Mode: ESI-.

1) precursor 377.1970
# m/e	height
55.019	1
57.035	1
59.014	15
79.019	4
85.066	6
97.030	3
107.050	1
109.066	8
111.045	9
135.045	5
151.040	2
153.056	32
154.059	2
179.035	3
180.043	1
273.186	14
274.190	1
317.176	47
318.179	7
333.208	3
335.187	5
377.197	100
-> Ion formula C21H29O6-; adduct and structure open. Collision energy 27.5.
Annotated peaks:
  59.014 C2H3O2-
  79.019 C5H3O-
  85.066 C5H9O-
  97.030 C5H5O2-
  109.066 C7H9O-
  111.045 C6H7O2-
  135.045 C8H7O2-
  151.040 C8H7O3-
  153.056 C8H9O3-
  179.035 C9H7O4-
  273.186 C18H25O2-
  317.176 C19H25O4- (loss of C2H4O2)
  333.208 C20H29O4- (loss of CO2)
  335.187 C19H27O5- (loss of C2H2O)
  377.197 precursor

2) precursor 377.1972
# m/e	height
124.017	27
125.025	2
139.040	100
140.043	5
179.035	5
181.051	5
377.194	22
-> Ion C21H29O6-, likely [M-H]- of C21H30O6; structure open. Collision energy 27.5.
Annotated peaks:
  124.017 C6H4O3-•
  139.040 C7H7O3-
  179.035 C9H7O4-
  181.051 C9H9O4-
  377.194 precursor

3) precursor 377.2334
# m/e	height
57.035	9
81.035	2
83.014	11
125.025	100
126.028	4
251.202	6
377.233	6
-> Ion formula C22H33O5-; adduct and structure open. Collision energy 27.5.
Annotated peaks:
  57.035 C3H5O-
  83.014 C4H3O2-
  125.025 C6H5O3-
  251.202 C16H27O2-
  377.233 precursor

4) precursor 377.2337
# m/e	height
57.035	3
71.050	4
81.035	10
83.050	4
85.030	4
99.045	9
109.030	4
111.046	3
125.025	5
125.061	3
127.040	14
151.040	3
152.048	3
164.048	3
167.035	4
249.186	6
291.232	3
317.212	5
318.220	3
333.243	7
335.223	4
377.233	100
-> Ion formula C22H33O5-; adduct and structure open. Collision energy 27.5.
Annotated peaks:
  57.035 C3H5O-
  71.050 C4H7O-
  81.035 C5H5O-
  83.050 C5H7O-
  85.030 C4H5O2-
  99.045 C5H7O2-
  109.030 C6H5O2-
  111.046 C6H7O2-
  125.025 C6H5O3-
  125.061 C7H9O2-
  127.040 C6H7O3-
  151.040 C8H7O3-
  152.048 C8H8O3-•
  164.048 C9H8O3-•
  167.035 C8H7O4-
  249.186 C16H25O2-
  333.243 C21H33O3- (loss of CO2)
  335.223 C20H31O4- (loss of C2H2O)
  377.233 precursor

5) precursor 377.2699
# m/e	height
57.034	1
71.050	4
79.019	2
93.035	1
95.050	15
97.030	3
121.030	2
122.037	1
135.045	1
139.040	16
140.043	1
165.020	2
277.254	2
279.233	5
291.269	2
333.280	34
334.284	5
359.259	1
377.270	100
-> Ion C23H37O4-, likely [M-H]- of C23H38O4; structure open. Collision energy 27.5.
Annotated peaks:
  71.050 C4H7O-
  79.019 C5H3O-
  95.050 C6H7O-
  97.030 C5H5O2-
  121.030 C7H5O2-
  139.040 C7H7O3-
  165.020 C8H5O4-
  277.254 C19H33O-
  279.233 C18H31O2- (loss of C5H6O2)
  291.269 C20H35O- (loss of C3H2O3)
  333.280 C22H37O2- (loss of CO2)
  359.259 C23H35O3- (loss of H2O)
  377.270 precursor
Candidates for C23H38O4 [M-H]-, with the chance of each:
  CCCCCCCCCCCCCCCC(=O)c1c(O)cc(O)c(C)c1O (in silico) 22%
  something else 78%

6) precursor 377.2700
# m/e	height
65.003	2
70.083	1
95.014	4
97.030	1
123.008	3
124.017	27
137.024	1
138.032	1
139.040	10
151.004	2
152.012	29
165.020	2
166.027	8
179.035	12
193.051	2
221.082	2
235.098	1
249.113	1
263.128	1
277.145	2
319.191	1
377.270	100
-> Ion C23H37O4-, likely [M-H]- of C23H38O4; structure open. Collision energy 27.5.
Annotated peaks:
  65.003 C4HO-
  95.014 C5H3O2-
  97.030 C5H5O2-
  124.017 C6H4O3-•
  139.040 C7H7O3-
  152.012 C7H4O4-•
  165.020 C8H5O4-
  166.027 C8H6O4-•
  179.035 C9H7O4-
  193.051 C10H9O4-
  221.082 C12H13O4-
  235.098 C13H15O4-
  249.113 C14H17O4-
  277.145 C16H21O4-
  377.270 precursor
Candidates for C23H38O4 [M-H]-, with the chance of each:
  2-(Heptadecyl)-3,6-dihydroxy-1,4-benzoquinone, CCCCCCCCCCCCCCCCCC1=C(O)C(=O)C=C(O)C1=O 27%
  CCCCCCCCCCCCCCCCC1=C(O)C(=O)C=C(OC)C1=O 4%
  something else 69%

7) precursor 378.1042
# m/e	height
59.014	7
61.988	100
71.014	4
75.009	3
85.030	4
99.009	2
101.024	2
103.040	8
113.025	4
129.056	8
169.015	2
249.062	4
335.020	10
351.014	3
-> The ion is best explained as C14H20NO11-. Collision energy 27.5.
Annotated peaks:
  59.014 C2H3O2-
  71.014 C3H3O2-
  103.040 C4H7O3-
  129.056 C6H9O3-
  249.062 C9H13O8-

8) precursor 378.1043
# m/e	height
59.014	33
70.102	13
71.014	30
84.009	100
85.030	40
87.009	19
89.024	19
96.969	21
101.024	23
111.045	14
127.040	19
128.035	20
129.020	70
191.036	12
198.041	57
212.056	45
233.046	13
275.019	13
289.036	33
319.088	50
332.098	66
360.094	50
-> Ion formula C14H20NO11-; adduct and structure open. Collision energy 27.5.
Annotated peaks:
  59.014 C2H3O2-
  71.014 C3H3O2-
  84.009 C3H2NO2-
  85.030 C4H5O2-
  87.009 C3H3O3-
  89.024 C3H5O3-
  101.024 C4H5O3-
  111.045 C6H7O2-
  127.040 C6H7O3-
  128.035 C5H6NO3-
  129.020 C5H5O4-
  191.036 C10H7O4-
  198.041 C8H8NO5-
  212.056 C9H10NO5-
  233.046 C12H9O5-
  275.019 C13H7O7-
  289.036 C14H9O7- (loss of H11NO4)
  332.098 C13H18NO9- (loss of CH2O2)
  360.094 C14H18NO10- (loss of H2O)

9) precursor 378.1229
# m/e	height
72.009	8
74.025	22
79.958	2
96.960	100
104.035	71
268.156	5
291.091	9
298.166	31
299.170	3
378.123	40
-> Best formula C15H25NO8S as [M-H]-; not identified further. Collision energy 27.5.
Annotated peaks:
  72.009 C2H2NO2-
  74.025 C2H4NO2-
  96.960 HO4S-
  104.035 C3H6NO3-
  268.156 C14H22NO4-
  291.091 C12H19O6S- (loss of C3H5NO2)
  298.166 C15H24NO5- (loss of SO3)
  378.123 precursor

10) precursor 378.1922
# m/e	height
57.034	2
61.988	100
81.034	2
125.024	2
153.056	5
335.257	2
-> Ion formula probably C20H28NO6-. Collision energy 27.5.
Annotated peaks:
  153.056 C8H9O3-

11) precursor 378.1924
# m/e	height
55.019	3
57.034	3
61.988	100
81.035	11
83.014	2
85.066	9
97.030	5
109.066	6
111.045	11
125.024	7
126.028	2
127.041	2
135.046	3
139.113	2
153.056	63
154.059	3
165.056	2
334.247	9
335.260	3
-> Ion formula probably C20H28NO6-. Collision energy 27.5.
Annotated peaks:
  81.035 C5H5O-
  85.066 C5H9O-
  97.030 C5H5O2-
  109.066 C7H9O-
  111.045 C6H7O2-
  125.024 C6H5O3-
  153.056 C8H9O3-

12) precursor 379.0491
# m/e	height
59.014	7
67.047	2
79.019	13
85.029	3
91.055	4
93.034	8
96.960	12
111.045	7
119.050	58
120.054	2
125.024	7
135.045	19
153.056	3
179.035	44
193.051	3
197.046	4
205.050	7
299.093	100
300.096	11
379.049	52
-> Ion C17H15O8S-, likely [M-H]- of C17H16O8S; structure open. Class: Flavonoids. Collision energy 27.5.
Annotated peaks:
  59.014 C2H3O2-
  79.019 C5H3O-
  91.055 C7H7-
  93.034 C6H5O-
  96.960 HO4S-
  111.045 C6H7O2-
  119.050 C8H7O-
  125.024 C6H5O3-
  135.045 C8H7O2-
  179.035 C9H7O4-
  205.050 C11H9O4-
  299.093 C17H15O5- (loss of SO3)
  379.049 precursor
Candidates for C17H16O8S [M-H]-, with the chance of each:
  Cc1c(O)c2c(c(C)c1OS(=O)(=O)O)OC(c1ccc(O)cc1)CC2=O (in silico) 8%
  Cc1c(O)c(C)c2c(c1O)C(=O)CC(c1ccc(OS(=O)(=O)O)cc1)O2 (in silico) 5%
  Cc1c(O)c(C)c(OS(=O)(=O)O)c2c1OC(c1ccc(O)cc1)CC2=O (in silico) 5%
  something else 82%

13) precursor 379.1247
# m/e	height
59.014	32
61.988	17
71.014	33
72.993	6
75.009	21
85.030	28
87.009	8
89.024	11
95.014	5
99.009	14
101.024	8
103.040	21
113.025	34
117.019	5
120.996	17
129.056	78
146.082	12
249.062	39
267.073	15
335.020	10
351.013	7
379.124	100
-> Ion formula C15H23O11-; adduct and structure open. Collision energy 27.5.
Annotated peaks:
  59.014 C2H3O2-
  71.014 C3H3O2-
  72.993 C2HO3-
  75.009 C2H3O3-
  85.030 C4H5O2-
  87.009 C3H3O3-
  89.024 C3H5O3-
  95.014 C5H3O2-
  99.009 C4H3O3-
  101.024 C4H5O3-
  103.040 C4H7O3-
  113.025 C5H5O3-
  117.019 C4H5O4-
  129.056 C6H9O3-
  249.062 C9H13O8-
  267.073 C9H15O9-
  379.124 precursor

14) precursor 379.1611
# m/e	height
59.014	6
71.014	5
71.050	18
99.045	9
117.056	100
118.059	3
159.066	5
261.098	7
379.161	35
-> Ion formula C16H27O10-; adduct and structure open. Collision energy 27.5.
Annotated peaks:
  59.014 C2H3O2-
  71.014 C3H3O2-
  71.050 C4H7O-
  99.045 C5H7O2-
  117.056 C5H9O3-
  159.066 C7H11O4-
  261.098 C11H17O7-
  379.161 precursor

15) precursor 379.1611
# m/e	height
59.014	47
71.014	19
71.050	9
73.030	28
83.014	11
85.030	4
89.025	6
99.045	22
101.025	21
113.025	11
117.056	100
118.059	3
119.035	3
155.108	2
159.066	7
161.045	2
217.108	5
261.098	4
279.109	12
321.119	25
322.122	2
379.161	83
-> Ion C16H27O10-, likely [M-H]- of C16H28O10; structure open. Collision energy 27.5.
Annotated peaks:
  59.014 C2H3O2-
  71.014 C3H3O2-
  71.050 C4H7O-
  73.030 C3H5O2-
  83.014 C4H3O2-
  89.025 C3H5O3-
  99.045 C5H7O2-
  101.025 C4H5O3-
  113.025 C5H5O3-
  117.056 C5H9O3-
  159.066 C7H11O4-
  217.108 C10H17O5-
  261.098 C11H17O7-
  279.109 C11H19O8-
  321.119 C13H21O9- (loss of C3H6O)
  379.161 precursor

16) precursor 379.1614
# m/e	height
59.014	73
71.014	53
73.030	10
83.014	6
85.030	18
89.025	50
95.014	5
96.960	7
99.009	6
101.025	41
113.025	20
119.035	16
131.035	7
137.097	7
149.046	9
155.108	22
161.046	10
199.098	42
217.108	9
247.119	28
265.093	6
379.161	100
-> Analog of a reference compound (CC1=C(COC2OC(CO)C(O)C(O)C2O)C(C(CO)C(=O)O)CC1); mass difference +18.0106, +H2O. That gives C16H27O10-. Treat the relationship as a lead only. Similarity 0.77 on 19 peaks. Collision energy 27.5.
Annotated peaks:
  59.014 C2H3O2-
  71.014 C3H3O2-
  73.030 C3H5O2-
  83.014 C4H3O2-
  85.030 C4H5O2-
  89.025 C3H5O3-
  95.014 C5H3O2-
  101.025 C4H5O3-
  113.025 C5H5O3-
  119.035 C4H7O4-
  131.035 C5H7O4-
  137.097 C9H13O-
  149.046 C5H9O5-
  161.046 C6H9O5-
  199.098 C10H15O4-
  379.161 precursor

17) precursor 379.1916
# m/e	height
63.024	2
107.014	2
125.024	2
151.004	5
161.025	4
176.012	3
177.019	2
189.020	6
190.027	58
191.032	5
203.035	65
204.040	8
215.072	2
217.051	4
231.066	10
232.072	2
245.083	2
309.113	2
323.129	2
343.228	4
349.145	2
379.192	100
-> Ion C24H27O4-, likely [M-H]- of C24H28O4; structure open. Collision energy 27.5.
Annotated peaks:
  161.025 C9H5O3-
  190.027 C10H6O4-•
  203.035 C11H7O4-
  217.051 C12H9O4-
  231.066 C13H11O4-
  379.192 precursor

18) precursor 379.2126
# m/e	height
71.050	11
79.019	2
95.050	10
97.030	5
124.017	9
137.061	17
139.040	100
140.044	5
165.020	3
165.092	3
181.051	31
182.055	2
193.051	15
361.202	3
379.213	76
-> Ion C21H31O6-, likely [M-H]- of C21H32O6; structure open. Collision energy 27.5.
Annotated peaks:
  71.050 C4H7O-
  95.050 C6H7O-
  97.030 C5H5O2-
  137.061 C8H9O2-
  139.040 C7H7O3-
  181.051 C9H9O4-
  193.051 C10H9O4-
  379.213 precursor

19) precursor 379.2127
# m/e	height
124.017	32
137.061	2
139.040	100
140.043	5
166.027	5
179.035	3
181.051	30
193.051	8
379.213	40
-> Ion C21H31O6-, likely [M-H]- of C21H32O6; structure open. Collision energy 27.5.
Annotated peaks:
  124.017 C6H4O3-•
  139.040 C7H7O3-
  181.051 C9H9O4-
  193.051 C10H9O4-
  379.213 precursor

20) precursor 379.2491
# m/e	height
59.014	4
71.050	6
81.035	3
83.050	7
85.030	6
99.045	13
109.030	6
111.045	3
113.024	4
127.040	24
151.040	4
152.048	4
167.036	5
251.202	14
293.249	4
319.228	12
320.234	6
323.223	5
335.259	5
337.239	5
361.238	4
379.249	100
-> Ion formula C22H35O5-; adduct and structure open. Collision energy 27.5.
Annotated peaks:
  59.014 C2H3O2-
  71.050 C4H7O-
  81.035 C5H5O-
  83.050 C5H7O-
  85.030 C4H5O2-
  99.045 C5H7O2-
  109.030 C6H5O2-
  111.045 C6H7O2-
  113.024 C5H5O3-
  127.040 C6H7O3-
  151.040 C8H7O3-
  152.048 C8H8O3-•
  167.036 C8H7O4-
  251.202 C16H27O2-
  293.249 C19H33O2- (loss of C3H2O3)
  319.228 C20H31O3- (loss of C2H4O2)
  323.223 C19H31O4- (loss of C3H4O)
  335.259 C21H35O3- (loss of CO2)
  337.239 C20H33O4- (loss of C2H2O)
  379.249 precursor

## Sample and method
Source given for the study: Syzygium hancei
Mass spectrometer: Q Exactive
Dataset: Reference metabolome of Syzygium hancei, several tissues, redundant spectra removed
